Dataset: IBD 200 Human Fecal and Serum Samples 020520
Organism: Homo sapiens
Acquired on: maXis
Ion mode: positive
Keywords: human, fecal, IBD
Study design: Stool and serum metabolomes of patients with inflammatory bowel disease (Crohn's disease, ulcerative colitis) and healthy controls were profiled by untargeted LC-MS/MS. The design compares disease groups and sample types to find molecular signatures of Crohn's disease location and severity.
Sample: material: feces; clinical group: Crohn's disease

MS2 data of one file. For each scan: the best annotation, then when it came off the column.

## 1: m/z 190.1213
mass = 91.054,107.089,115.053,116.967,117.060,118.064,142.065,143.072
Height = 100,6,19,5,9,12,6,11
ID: Composition C12H16NO+; not identified further. Another ion of the same compound would help confirm this. Confidence 0.97. It comes off at 2.51 min.
Fragment ions: 142.065 = C10H8N+ (loss of C2H8O) | 91.054 = C7H7+ (loss of C5H9NO)

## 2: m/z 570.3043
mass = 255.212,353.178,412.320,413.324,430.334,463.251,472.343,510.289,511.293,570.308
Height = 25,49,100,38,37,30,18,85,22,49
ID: Ion C29H48NO8S+, likely [M+H]+ of C29H47NO8S; structure open. Class: Steroids and steroid derivatives. Confidence 0.92. It comes off at 4.55 min.
Fragment ions: 570.308 = C29H48NO8S+ (precursor) | 510.289 = C27H44NO6S+ (loss of C2H4O2) | 472.343 = C29H46NO4+ (loss of H2O4S) | 463.251 = C26H39O5S+ | 430.334 = C27H44NO3+ | 353.178 = C19H29O4S+ | 255.212 = C19H27+

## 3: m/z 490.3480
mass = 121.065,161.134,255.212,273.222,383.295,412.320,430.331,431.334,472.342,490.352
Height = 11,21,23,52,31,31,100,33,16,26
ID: Ion C29H48NO5+, likely [M+H]+ of C29H47NO5; structure open. Class: Steroids and steroid derivatives. Confidence 0.94. It comes off at 4.92 min.
Candidates for C29H47NO5 [M+H]+, with the chance of each: CC(=O)OC1CC(CO)CNC12OC1CC3C4CCC5CC(O)CCC5(C)C4CCC3(C)C1C2C (in silico) (0.15) | CC(=O)OC1CCC2(C)C(CCC3C2CCC2(C)C3CC3OC4(NCC(CO)CC4O)C(C)C32)C1 (in silico) (0.03) | something else (0.82)
Fragment ions: 490.352 = C29H48NO5+ (precursor) | 472.342 = C29H46NO4+ (loss of H2O) | 430.331 = C27H44NO3+ (loss of C2H4O2) | 383.295 = C26H39O2+ | 273.222 = C19H29O+ | 255.212 = C19H27+ | 161.134 = C12H17+ | 121.065 = C8H9O+

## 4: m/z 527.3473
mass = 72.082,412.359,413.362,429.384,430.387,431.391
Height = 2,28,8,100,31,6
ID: Ion C28H51N2O5S+, likely [M+H]+ of C28H50N2O5S; structure open. Class: Steroids and steroid derivatives. Confidence 0.96. It comes off at 5.07 min.
Candidates for C28H50N2O5S [M+H]+, with the chance of each: CC(CCC(=O)NCCCCN)C1CCC2C3CCC4CC(OS(=O)(=O)O)CCC4(C)C3CCC12C (in silico) (0.23) | something else (0.77)
Fragment ions: 429.384 = C28H49N2O+ (loss of H2O4S)

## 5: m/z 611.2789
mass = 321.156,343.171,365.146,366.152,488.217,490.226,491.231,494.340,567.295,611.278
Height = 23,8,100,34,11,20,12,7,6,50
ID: Ion C33H40N4NaO6+, likely [M+Na]+ of C33H40N4O6; structure open. Class: Tetrapyrroles and derivatives. Confidence 0.96. It comes off at 4.46 min.
Candidates for C33H40N4O6 [M+Na]+, with the chance of each: C=CC1=C(C)C(CC2=NC(=Cc3[nH]c(CC4NC(=O)C(C)=C4CC)c(C)c3CCC(=O)O)C(CCC(=O)O)=C2C)NC1=O (0.42) | something else (0.58)
Fragment ions: 567.295 = C32H40N4NaO4+ (loss of CO2) | 490.226 = C29H32NO6+ | 488.217 = C26H31N3NaO5+ | 366.152 = C14H23N4NaO6+• | 343.171 = C24H23O2+
